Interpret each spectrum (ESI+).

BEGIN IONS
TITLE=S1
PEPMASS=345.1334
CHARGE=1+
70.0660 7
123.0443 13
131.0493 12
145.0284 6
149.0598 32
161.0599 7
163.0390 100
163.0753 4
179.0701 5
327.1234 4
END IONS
C19H21O6+; most likely C19H20O6 as [M+H]+. No structure assigned. Estimated probability 1.00. Eluted at 3.0 min.
Annotated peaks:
- 123.0443 = C7H7O2+
- 131.0493 = C9H7O+
- 145.0284 = C9H5O2+
- 149.0598 = C9H9O2+
- 161.0599 = C10H9O2+
- 163.0390 = C9H7O3+
- 163.0753 = C10H11O2+
- 179.0701 = C10H11O3+
- 327.1234 = C19H19O5+ (H2O lost)
Candidates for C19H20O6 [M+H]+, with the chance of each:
- 1,7-bis(3,4-dihydroxyphenyl)-5-hydroxyhept-1-en-3-one, O=C(C=Cc1ccc(O)c(O)c1)CC(O)CCc1ccc(O)c(O)c1 (in silico) (0.18)
- not listed (0.82)

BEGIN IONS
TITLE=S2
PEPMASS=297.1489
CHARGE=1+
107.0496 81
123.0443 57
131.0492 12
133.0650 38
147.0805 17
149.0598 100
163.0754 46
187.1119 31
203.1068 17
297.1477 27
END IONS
Ion formula C19H21O3+; adduct and structure open. Estimated probability 1.00. Eluted at 3.1 min.
Annotated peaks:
- 107.0496 = C7H7O+
- 123.0443 = C7H7O2+
- 131.0492 = C9H7O+
- 133.0650 = C9H9O+
- 147.0805 = C10H11O+
- 149.0598 = C9H9O2+
- 163.0754 = C10H11O2+
- 187.1119 = C13H15O+
- 203.1068 = C13H15O2+ (C6H6O lost)
- 297.1477 = precursor

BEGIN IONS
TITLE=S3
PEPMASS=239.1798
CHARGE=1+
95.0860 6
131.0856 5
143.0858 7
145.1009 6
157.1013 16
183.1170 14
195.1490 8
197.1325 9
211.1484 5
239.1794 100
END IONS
Ion formula C18H23+; adduct and structure open. Estimated probability 1.00. Eluted at 3.1 min.
Annotated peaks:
- 95.0860 = C7H11+
- 131.0856 = C10H11+
- 143.0858 = C11H11+ (C7H12 lost)
- 145.1009 = C11H13+ (C7H10 lost)
- 157.1013 = C12H13+ (C6H10 lost)
- 183.1170 = C14H15+ (C4H8 lost)
- 197.1325 = C15H17+ (C3H6 lost)
- 211.1484 = C16H19+ (C2H4 lost)
- 239.1794 = precursor

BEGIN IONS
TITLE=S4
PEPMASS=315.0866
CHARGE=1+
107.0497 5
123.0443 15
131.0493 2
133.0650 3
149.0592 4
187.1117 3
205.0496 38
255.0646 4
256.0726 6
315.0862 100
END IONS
C17H15O6+; most likely C17H14O6 as [M+H]+. No structure assigned. Estimated probability 0.82. Eluted at 3.1 min.
Annotated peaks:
- 107.0497 = C7H7O+
- 123.0443 = C7H7O2+
- 131.0493 = C9H7O+
- 133.0650 = C9H9O+
- 149.0592 = C9H9O2+
- 205.0496 = C11H9O4+
- 255.0646 = C15H11O4+ (C2H4O2 lost)
- 256.0726 = C15H12O4+•
- 315.0862 = precursor
Candidates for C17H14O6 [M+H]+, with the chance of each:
- O=C1CC2c3cc(O)c(O)cc3C(c3ccc(O)c(O)c3)C2O1 (0.09)
- Eutypoid E, O=C1OCC(Cc2ccc(O)c(O)c2)=C1c1cc(O)cc(O)c1 (0.07)
- not listed (0.84)

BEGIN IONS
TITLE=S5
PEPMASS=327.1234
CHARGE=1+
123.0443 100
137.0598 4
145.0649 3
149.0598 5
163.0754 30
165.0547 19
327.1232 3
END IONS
Ion formula C19H19O5+; adduct and structure open. Estimated probability 1.00. Eluted at 3.1 min.
Annotated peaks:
- 123.0443 = C7H7O2+
- 137.0598 = C8H9O2+
- 149.0598 = C9H9O2+
- 163.0754 = C10H11O2+
- 165.0547 = C9H9O3+
- 327.1232 = precursor

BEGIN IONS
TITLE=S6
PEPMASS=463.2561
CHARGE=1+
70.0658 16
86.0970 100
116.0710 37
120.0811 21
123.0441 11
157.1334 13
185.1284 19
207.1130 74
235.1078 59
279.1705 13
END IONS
C23H35N4O6+; most likely C23H34N4O6 as [M+H]+. No structure assigned. Estimated probability 0.95. Eluted at 3.2 min.
Annotated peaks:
- 70.0658 = C4H8N+
- 86.0970 = C5H12N+
- 116.0710 = C5H10NO2+
- 120.0811 = C8H10N+
- 123.0441 = C7H7O2+
- 157.1334 = C8H17N2O+
- 185.1284 = C9H17N2O2+
- 207.1130 = C11H15N2O2+
- 235.1078 = C12H15N2O3+
- 279.1705 = C15H23N2O3+
Candidates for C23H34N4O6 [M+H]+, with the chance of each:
- CCC(C)C(NC(=O)C(Cc1ccccc1)NC(=O)C(N)CO)C(=O)N1CCCC1C(=O)O (in silico) (0.07)
- CC(C)CC(NC(=O)C(Cc1ccccc1)NC(=O)C(N)CO)C(=O)N1CCCC1C(=O)O (in silico) (0.07)
- not listed (0.86)

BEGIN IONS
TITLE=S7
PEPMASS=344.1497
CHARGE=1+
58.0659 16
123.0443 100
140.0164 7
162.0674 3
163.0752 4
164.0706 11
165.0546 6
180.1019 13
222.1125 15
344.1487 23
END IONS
Ion formula C19H22NO5+; adduct and structure open. Estimated probability 0.98. Eluted at 3.2 min.
Annotated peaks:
- 58.0659 = C3H8N+
- 123.0443 = C7H7O2+
- 164.0706 = C9H10NO2+
- 165.0546 = C9H9O3+
- 180.1019 = C10H14NO2+
- 222.1125 = C12H16NO3+
- 344.1487 = precursor

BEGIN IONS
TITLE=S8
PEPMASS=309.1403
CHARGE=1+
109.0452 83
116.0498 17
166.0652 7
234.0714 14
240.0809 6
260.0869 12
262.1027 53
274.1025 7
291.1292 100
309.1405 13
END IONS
C19H18FN2O+; most likely C19H17FN2O as [M+H]+. No structure assigned. Estimated probability 0.95. Eluted at 3.2 min.
Annotated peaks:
- 109.0452 = C7H6F+
- 116.0498 = C8H6N+
- 166.0652 = C12H8N+
- 234.0714 = C16H9FN+ (C3H9NO lost)
- 260.0869 = C18H11FN+ (CH7NO lost)
- 262.1027 = C18H13FN+ (CH5NO lost)
- 274.1025 = C19H13FN+ (H2O + NH3 lost)
- 291.1292 = C19H16FN2+ (H2O lost)
- 309.1405 = precursor
Candidates, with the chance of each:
- N#Cc1ccc2c(c1)COC2(CCCNCO)c1ccc(F)cc1 as [M+H-H2O]+ (0.11)
- C=NCCCC1(c2ccc(F)cc2)OCc2cc(C#N)ccc21 as [M+H]+ (in silico) (0.07)
- not listed (0.82)

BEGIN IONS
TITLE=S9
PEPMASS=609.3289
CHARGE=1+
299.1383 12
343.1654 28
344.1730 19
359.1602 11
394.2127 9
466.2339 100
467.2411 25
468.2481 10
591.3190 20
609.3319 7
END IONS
C33H45N4O7+; most likely C33H44N4O7 as [M+H]+. No structure assigned. Estimated probability 0.94. Eluted at 3.2 min.
Annotated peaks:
- 343.1654 = C19H23N2O4+
- 344.1730 = C19H24N2O4+•
- 359.1602 = C19H23N2O5+
- 394.2127 = C23H28N3O3+
- 466.2339 = C26H32N3O5+
- 467.2411 = C26H33N3O5+•
- 591.3190 = C33H43N4O6+ (H2O lost)
- 609.3319 = precursor

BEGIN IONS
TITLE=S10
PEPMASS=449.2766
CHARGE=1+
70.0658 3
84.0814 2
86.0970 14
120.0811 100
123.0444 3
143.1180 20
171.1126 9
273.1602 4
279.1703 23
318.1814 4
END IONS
C23H37N4O5+; most likely C23H36N4O5 as [M+H]+. No structure assigned. Class: Polypeptides. Estimated probability 0.95. Eluted at 3.2 min.
Annotated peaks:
- 86.0970 = C5H12N+
- 120.0811 = C8H10N+
- 143.1180 = C7H15N2O+
- 171.1126 = C8H15N2O2+
- 273.1602 = C16H21N2O2+
- 279.1703 = C15H23N2O3+

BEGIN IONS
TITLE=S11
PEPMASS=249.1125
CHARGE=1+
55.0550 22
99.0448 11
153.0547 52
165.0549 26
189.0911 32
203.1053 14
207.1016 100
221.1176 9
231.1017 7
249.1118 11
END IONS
Ion formula C14H17O4+; adduct and structure open. Estimated probability 1.00. Eluted at 3.2 min.
Annotated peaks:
- 55.0550 = C4H7+
- 99.0448 = C5H7O2+
- 153.0547 = C8H9O3+ (C6H8O lost)
- 165.0549 = C9H9O3+ (C5H8O lost)
- 189.0911 = C12H13O2+ (C2H4O2 lost)
- 207.1016 = C12H15O3+ (C2H2O lost)
- 221.1176 = C13H17O3+ (CO lost)
- 231.1017 = C14H15O3+ (H2O lost)
- 249.1118 = precursor

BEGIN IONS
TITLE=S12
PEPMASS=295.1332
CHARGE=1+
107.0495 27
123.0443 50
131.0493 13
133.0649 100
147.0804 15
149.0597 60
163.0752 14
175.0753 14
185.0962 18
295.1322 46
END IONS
Ion formula C19H19O3+; adduct and structure open. Estimated probability 0.92. Eluted at 3.3 min.
Annotated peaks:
- 107.0495 = C7H7O+
- 123.0443 = C7H7O2+
- 131.0493 = C9H7O+
- 133.0649 = C9H9O+
- 147.0804 = C10H11O+
- 149.0597 = C9H9O2+
- 163.0752 = C10H11O2+
- 175.0753 = C11H11O2+
- 185.0962 = C13H13O+
- 295.1322 = precursor

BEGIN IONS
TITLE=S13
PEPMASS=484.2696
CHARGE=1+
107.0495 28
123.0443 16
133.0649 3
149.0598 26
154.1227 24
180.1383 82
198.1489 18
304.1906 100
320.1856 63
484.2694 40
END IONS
Ion formula C28H38NO6+; adduct and structure open. Estimated probability 0.96. Eluted at 3.4 min.
Annotated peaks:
- 107.0495 = C7H7O+
- 123.0443 = C7H7O2+
- 149.0598 = C9H9O2+
- 154.1227 = C9H16NO+
- 180.1383 = C11H18NO+
- 198.1489 = C11H20NO2+
- 304.1906 = C18H26NO3+
- 320.1856 = C18H26NO4+
- 484.2694 = precursor

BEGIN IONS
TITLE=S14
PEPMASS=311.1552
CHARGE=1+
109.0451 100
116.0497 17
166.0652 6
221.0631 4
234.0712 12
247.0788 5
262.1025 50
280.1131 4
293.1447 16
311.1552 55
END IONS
Level 3: C19H19FN2O | [M+H]+ | N-desmethyl-citalopram or isomer | CNCCCC1(c2ccc(F)cc2)OCc2cc(C#N)ccc21. Eluted at 3.4 min.
Annotated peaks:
- 109.0451 = C7H6F+
- 166.0652 = C12H8N+
- 234.0712 = C16H9FN+ (C3H11NO lost)
- 262.1025 = C18H13FN+ (CH7NO lost)
- 293.1447 = C19H18FN2+ (H2O lost)
- 311.1552 = precursor

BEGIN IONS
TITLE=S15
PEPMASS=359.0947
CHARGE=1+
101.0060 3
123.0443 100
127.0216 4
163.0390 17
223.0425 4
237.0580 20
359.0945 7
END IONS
The ion is best explained as C19H19O5S+. Eluted at 3.4 min.
Annotated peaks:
- 123.0443 = C7H7O2+
- 163.0390 = C9H7O3+
- 223.0425 = C11H11O3S+
- 237.0580 = C12H13O3S+
- 359.0945 = precursor

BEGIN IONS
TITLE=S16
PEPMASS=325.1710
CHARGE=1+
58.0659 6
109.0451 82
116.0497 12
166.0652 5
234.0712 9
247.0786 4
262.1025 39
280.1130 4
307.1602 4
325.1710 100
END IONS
Citalopram, C20H21FN2O, [M+H]+, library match (level 2). SMILES CN(C)CCCC1(c2ccc(F)cc2)OCc2cc(C#N)ccc21. Eluted at 3.4 min.
Annotated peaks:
- 58.0659 = C3H8N+ dimethyliminium
- 109.0451 = C7H6F+ fluorobenzyl
- 116.0497 = C8H6N+
- 166.0652 = C12H8N+
- 262.1025 = C18H13FN+ (C2H9NO lost)
- 280.1130 = C18H15FNO+ (C2H7N lost)
- 307.1602 = C20H20FN2+ (H2O lost)
- 325.1710 = precursor

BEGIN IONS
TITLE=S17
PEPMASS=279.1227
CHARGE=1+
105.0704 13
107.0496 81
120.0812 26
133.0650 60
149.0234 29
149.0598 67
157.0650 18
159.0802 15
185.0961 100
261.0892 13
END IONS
Level 4: C15H18O5 | [M+H]+. Eluted at 3.5 min.
Annotated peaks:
- 105.0704 = C8H9+
- 107.0496 = C7H7O+
- 133.0650 = C9H9O+
- 149.0234 = C8H5O3+
- 149.0598 = C9H9O2+
- 157.0650 = C11H9O+
- 159.0802 = C11H11O+
- 185.0961 = C13H13O+ (C2H6O4 lost)

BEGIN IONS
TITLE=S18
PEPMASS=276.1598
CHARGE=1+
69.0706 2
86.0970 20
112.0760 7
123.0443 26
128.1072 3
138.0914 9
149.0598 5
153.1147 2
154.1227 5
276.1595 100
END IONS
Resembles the [M+H]+ spectrum of Piperanine (O=C(C=CCCc1ccc2c(c1)OCO2)N1CCCCC1, m/z 288.1594); the precursor differs by -C. (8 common, 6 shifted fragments) That gives C16H21NO3 ([M+H]+). Treat the relationship as a lead only. Eluted at 3.5 min.
Annotated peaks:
- 69.0706 = C5H9+
- 86.0970 = C5H12N+
- 112.0760 = C6H10NO+
- 123.0443 = C7H7O2+
- 128.1072 = C7H14NO+
- 138.0914 = C8H12NO+
- 149.0598 = C9H9O2+
- 154.1227 = C9H16NO+
- 276.1595 = precursor

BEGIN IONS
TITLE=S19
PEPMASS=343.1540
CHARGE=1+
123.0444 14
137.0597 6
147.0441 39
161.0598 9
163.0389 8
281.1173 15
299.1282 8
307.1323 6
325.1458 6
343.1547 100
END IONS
Ion formula C20H23O5+; adduct and structure open. Estimated probability 1.00. Eluted at 3.5 min.
Annotated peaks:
- 123.0444 = C7H7O2+
- 137.0597 = C8H9O2+
- 147.0441 = C9H7O2+
- 161.0598 = C10H9O2+
- 163.0389 = C9H7O3+
- 281.1173 = C18H17O3+ (C2H6O2 lost)
- 299.1282 = C18H19O4+ (C2H4O lost)
- 307.1323 = C20H19O3+ (2 H2O lost)
- 343.1547 = precursor

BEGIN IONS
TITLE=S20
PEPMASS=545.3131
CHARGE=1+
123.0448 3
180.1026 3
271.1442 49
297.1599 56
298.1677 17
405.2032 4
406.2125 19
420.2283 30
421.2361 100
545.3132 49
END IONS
No annotation. Eluted at 3.6 min.

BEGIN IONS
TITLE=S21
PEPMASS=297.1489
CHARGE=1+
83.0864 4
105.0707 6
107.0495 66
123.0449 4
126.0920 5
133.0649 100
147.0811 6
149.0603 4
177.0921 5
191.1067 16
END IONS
Ion formula C19H21O3+; adduct and structure open. Estimated probability 1.00. Eluted at 3.6 min.
Annotated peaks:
- 105.0707 = C8H9+
- 107.0495 = C7H7O+
- 133.0649 = C9H9O+
- 147.0811 = C10H11O+
- 177.0921 = C11H13O2+
- 191.1067 = C12H15O2+

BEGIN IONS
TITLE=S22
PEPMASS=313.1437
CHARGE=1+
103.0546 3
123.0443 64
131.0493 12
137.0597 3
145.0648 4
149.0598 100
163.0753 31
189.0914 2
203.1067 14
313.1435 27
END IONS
Ion formula C19H21O4+; adduct and structure open. Estimated probability 1.00. Eluted at 3.6 min.
Annotated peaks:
- 123.0443 = C7H7O2+
- 131.0493 = C9H7O+
- 149.0598 = C9H9O2+
- 163.0753 = C10H11O2+
- 203.1067 = C13H15O2+
- 313.1435 = precursor

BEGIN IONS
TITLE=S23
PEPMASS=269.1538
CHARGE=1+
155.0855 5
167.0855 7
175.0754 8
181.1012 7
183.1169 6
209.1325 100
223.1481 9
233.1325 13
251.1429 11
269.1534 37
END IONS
Ion formula C18H21O2+; adduct and structure open. Estimated probability 0.99. Eluted at 3.6 min.
Annotated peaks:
- 155.0855 = C12H11+
- 167.0855 = C13H11+
- 175.0754 = C11H11O2+ (C7H10 lost)
- 181.1012 = C14H13+ (C4H8O2 lost)
- 183.1169 = C14H15+ (C4H6O2 lost)
- 209.1325 = C16H17+ (C2H4O2 lost)
- 223.1481 = C17H19+ (CH2O2 lost)
- 233.1325 = C18H17+ (2 H2O lost)
- 251.1429 = C18H19O+ (H2O lost)
- 269.1534 = precursor

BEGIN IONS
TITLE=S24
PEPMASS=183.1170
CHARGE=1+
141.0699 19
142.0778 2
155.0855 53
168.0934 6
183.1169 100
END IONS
Ion formula C14H15+; adduct and structure open. Estimated probability 0.99. Eluted at 3.6 min.
Annotated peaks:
- 141.0699 = C11H9+ (C3H6 lost)
- 155.0855 = C12H11+ (C2H4 lost)
- 168.0934 = C13H12+•
- 183.1169 = precursor

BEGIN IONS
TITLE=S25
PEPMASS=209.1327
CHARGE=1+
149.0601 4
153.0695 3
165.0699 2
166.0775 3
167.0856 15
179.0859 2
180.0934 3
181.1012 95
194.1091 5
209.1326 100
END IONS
Ion formula C16H17+; adduct and structure open. Estimated probability 0.99. Eluted at 3.7 min.
Annotated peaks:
- 167.0856 = C13H11+ (C3H6 lost)
- 181.1012 = C14H13+ (C2H4 lost)
- 209.1326 = precursor

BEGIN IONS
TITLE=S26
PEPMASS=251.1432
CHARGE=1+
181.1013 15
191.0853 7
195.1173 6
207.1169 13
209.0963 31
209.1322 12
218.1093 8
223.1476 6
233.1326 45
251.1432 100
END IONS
Ion formula C18H19O+; adduct and structure open. Estimated probability 0.99. Eluted at 3.7 min.
Annotated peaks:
- 181.1013 = C14H13+ (C4H6O lost)
- 191.0853 = C15H11+ (C3H8O lost)
- 195.1173 = C15H15+ (C3H4O lost)
- 207.1169 = C16H15+ (C2H4O lost)
- 209.0963 = C15H13O+ (C3H6 lost)
- 209.1322 = C16H17+ (C2H2O lost)
- 218.1093 = C17H14+•
- 223.1476 = C17H19+ (CO lost)
- 233.1326 = C18H17+ (H2O lost)
- 251.1432 = precursor

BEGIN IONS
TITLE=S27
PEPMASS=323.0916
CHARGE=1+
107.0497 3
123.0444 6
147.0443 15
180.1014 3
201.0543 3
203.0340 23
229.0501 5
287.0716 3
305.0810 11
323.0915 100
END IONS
Ion formula probably C19H15O5+. Estimated probability 0.88. Eluted at 3.7 min.
Annotated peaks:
- 107.0497 = C7H7O+
- 123.0444 = C7H7O2+
- 147.0443 = C9H7O2+
- 201.0543 = C12H9O3+
- 203.0340 = C11H7O4+
- 229.0501 = C13H9O4+ (C6H6O lost)
- 287.0716 = C19H11O3+ (2 H2O lost)
- 305.0810 = C19H13O4+ (H2O lost)
- 323.0915 = precursor

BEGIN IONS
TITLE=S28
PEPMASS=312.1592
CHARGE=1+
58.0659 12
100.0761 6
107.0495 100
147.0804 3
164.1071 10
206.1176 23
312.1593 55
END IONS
Ion formula C19H22NO3+; adduct and structure open. Estimated probability 0.98. Eluted at 3.7 min.
Annotated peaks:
- 58.0659 = C3H8N+
- 100.0761 = C5H10NO+
- 107.0495 = C7H7O+
- 164.1071 = C10H14NO+
- 206.1176 = C12H16NO2+
- 312.1593 = precursor

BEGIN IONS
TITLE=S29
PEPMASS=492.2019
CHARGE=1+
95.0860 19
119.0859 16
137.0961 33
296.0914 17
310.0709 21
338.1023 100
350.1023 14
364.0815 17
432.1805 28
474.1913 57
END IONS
Ion formula C28H30NO7+; adduct and structure open. Estimated probability 0.99. Eluted at 3.8 min.
Annotated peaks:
- 95.0860 = C7H11+
- 119.0859 = C9H11+
- 137.0961 = C9H13O+
- 296.0914 = C17H14NO4+
- 310.0709 = C17H12NO5+
- 338.1023 = C19H16NO5+
- 350.1023 = C20H16NO5+
- 364.0815 = C20H14NO6+
- 432.1805 = C26H26NO5+ (C2H4O2 lost)
- 474.1913 = C28H28NO6+ (H2O lost)

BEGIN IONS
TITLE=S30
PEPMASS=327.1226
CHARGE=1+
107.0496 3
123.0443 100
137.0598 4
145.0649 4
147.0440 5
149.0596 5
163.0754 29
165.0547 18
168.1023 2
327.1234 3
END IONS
Ion formula C19H19O5+; adduct and structure open. Estimated probability 1.00. Eluted at 3.8 min.
Annotated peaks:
- 123.0443 = C7H7O2+
- 137.0598 = C8H9O2+
- 147.0440 = C9H7O2+
- 149.0596 = C9H9O2+
- 163.0754 = C10H11O2+
- 165.0547 = C9H9O3+
- 327.1234 = precursor

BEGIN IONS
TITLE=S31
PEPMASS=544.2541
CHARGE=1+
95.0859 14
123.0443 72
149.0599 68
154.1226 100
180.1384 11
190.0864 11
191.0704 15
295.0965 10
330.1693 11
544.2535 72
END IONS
Ion formula probably C29H38NO9+. Estimated probability 0.86. Eluted at 3.8 min.
Annotated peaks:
- 95.0859 = C7H11+
- 123.0443 = C7H7O2+
- 149.0599 = C9H9O2+
- 154.1226 = C9H16NO+
- 180.1384 = C11H18NO+
- 190.0864 = C11H12NO2+
- 191.0704 = C11H11O3+
- 295.0965 = C18H15O4+
- 330.1693 = C19H24NO4+
- 544.2535 = precursor

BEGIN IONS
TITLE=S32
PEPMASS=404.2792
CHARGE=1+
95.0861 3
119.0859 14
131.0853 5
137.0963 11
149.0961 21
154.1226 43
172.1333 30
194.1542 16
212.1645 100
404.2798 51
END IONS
Ion formula C24H38NO4+; adduct and structure open. Estimated probability 0.97. Eluted at 3.8 min.
Annotated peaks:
- 119.0859 = C9H11+
- 131.0853 = C10H11+
- 137.0963 = C9H13O+
- 149.0961 = C10H13O+
- 154.1226 = C9H16NO+
- 172.1333 = C9H18NO2+
- 194.1542 = C12H20NO+
- 212.1645 = C12H22NO2+
- 404.2798 = precursor

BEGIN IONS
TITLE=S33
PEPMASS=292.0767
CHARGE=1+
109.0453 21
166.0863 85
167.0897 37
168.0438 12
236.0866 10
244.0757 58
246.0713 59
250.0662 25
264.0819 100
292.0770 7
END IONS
Ion formula C18H11FNO2+; adduct and structure open. Estimated probability 0.93. Eluted at 3.8 min.
Annotated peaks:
- 168.0438 = C11H6NO+
- 236.0866 = C16H11FN+ (C2O2 lost)
- 244.0757 = C17H10NO+ (CHFO lost)
- 246.0713 = C17H9FN+ (CH2O2 lost)
- 250.0662 = C16H9FNO+ (C2H2O lost)
- 264.0819 = C17H11FNO+ (CO lost)
- 292.0770 = precursor

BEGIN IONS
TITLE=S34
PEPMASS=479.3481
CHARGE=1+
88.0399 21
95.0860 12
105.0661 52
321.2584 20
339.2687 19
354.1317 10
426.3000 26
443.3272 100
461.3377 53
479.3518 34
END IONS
Level 3: related to the [M+H]+ ion of Asn-UDCA, CC(CCC(=O)NC(CC(N)=O)C(=O)O)C1CCC2C3C(O)CC4CC(O)CCC4(C)C3CCC12C, with -CO (-27.9949 Da). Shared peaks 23, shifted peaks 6. So [M+H]+ of C27H46N2O5. The link is tentative. Eluted at 3.9 min.
Annotated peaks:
- 88.0399 = C3H6NO2+
- 95.0860 = C7H11+
- 105.0661 = C3H9N2O2+
- 321.2584 = C24H33+
- 339.2687 = C24H35O+
- 426.3000 = C27H40NO3+ (2 H2O + NH3 lost)
- 443.3272 = C27H43N2O3+ (2 H2O lost)
- 461.3377 = C27H45N2O4+ (H2O lost)
- 479.3518 = precursor

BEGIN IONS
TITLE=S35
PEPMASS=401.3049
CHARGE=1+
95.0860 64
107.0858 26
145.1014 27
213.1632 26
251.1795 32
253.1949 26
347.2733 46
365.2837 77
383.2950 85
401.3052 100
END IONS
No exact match. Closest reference: 5beta-Bufol, CC(CCCC(C)(O)CO)C1CCC2C3C(O)CC4CC(O)CCC4(C)C3CC(O)C12C ([M+H-2H2O]+ 417.3363), shifted by -16.0313 (-CH4). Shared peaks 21, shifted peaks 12. That gives C26H41O3+. The formula is firmer than the structure. Eluted at 3.9 min.
Annotated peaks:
- 95.0860 = C7H11+
- 107.0858 = C8H11+
- 145.1014 = C11H13+
- 213.1632 = C16H21+
- 253.1949 = C19H25+
- 347.2733 = C26H35+ (3 H2O lost)
- 365.2837 = C26H37O+ (2 H2O lost)
- 383.2950 = C26H39O2+ (H2O lost)
- 401.3052 = precursor

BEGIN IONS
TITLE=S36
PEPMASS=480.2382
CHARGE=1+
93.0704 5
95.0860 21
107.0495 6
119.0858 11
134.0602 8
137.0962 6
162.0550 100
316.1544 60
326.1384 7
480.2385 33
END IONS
Ion formula probably C28H34NO6+. Estimated probability 0.74. Eluted at 3.9 min.
Annotated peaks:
- 93.0704 = C7H9+
- 95.0860 = C7H11+
- 107.0495 = C7H7O+
- 119.0858 = C9H11+
- 134.0602 = C8H8NO+
- 137.0962 = C9H13O+
- 162.0550 = C9H8NO2+
- 316.1544 = C18H22NO4+
- 326.1384 = C19H20NO4+
- 480.2385 = precursor
Candidates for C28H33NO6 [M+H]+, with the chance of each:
- CCCOc1ccc(C2CC(=O)NC3=C2C(=O)CC(c2ccc(OCC)c(OC)c2)C3)cc1OC (0.08)
- CC1=CCC(=O)OC23C(=O)NC(Cc4ccc(O)cc4)C2C(C)C2(C)OC2C3C=CCC(C)C1=O (0.07)
- Cytochalasin Z27, CC1=CCC(=O)OC23C(=O)NC(Cc4ccc(O)cc4)C2C(C)=C(C)C(O)C3C=CCC(C)C1=O (0.06)
- CCOc1ccc(C2CC(=O)NC3=C2C(=O)CC(c2ccc(OC(C)C)c(OC)c2)C3)cc1OC (0.03)
- not listed (0.76)

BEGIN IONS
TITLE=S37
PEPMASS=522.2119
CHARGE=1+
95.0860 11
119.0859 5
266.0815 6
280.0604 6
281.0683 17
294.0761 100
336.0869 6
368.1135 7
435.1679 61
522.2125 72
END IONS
Ion C29H32NO8+; neutral C29H31NO8, RDBE 15; structure open. Eluted at 4.0 min.
Annotated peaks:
- 95.0860 = C7H11+
- 119.0859 = C9H11+
- 266.0815 = C16H12NO3+
- 280.0604 = C16H10NO4+
- 281.0683 = C16H11NO4+•
- 294.0761 = C17H12NO4+
- 336.0869 = C19H14NO5+
- 368.1135 = C20H18NO6+
- 435.1679 = C25H25NO6+•
- 522.2125 = precursor

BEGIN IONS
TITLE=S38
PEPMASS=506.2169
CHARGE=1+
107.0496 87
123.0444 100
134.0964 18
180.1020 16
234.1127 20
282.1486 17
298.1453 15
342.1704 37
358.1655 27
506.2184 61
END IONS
Best formula C29H31NO7 as [M+H]+; not identified further. Eluted at 4.0 min.
Annotated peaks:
- 107.0496 = C7H7O+
- 123.0444 = C7H7O2+
- 134.0964 = C9H12N+
- 180.1020 = C10H14NO2+
- 234.1127 = C13H16NO3+
- 282.1486 = C18H20NO2+
- 298.1453 = C18H20NO3+
- 342.1704 = C20H24NO4+
- 358.1655 = C20H24NO5+
- 506.2184 = precursor

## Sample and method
Species: Homo sapiens
Acquired on: Q Exactive
Material: feces
Extract: methanol-water (1:1)
Clinical group: rheumatoid arthritis
Treatment: anti-inflammatory diet
Method: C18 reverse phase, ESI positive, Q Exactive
Time: visit T1
Project: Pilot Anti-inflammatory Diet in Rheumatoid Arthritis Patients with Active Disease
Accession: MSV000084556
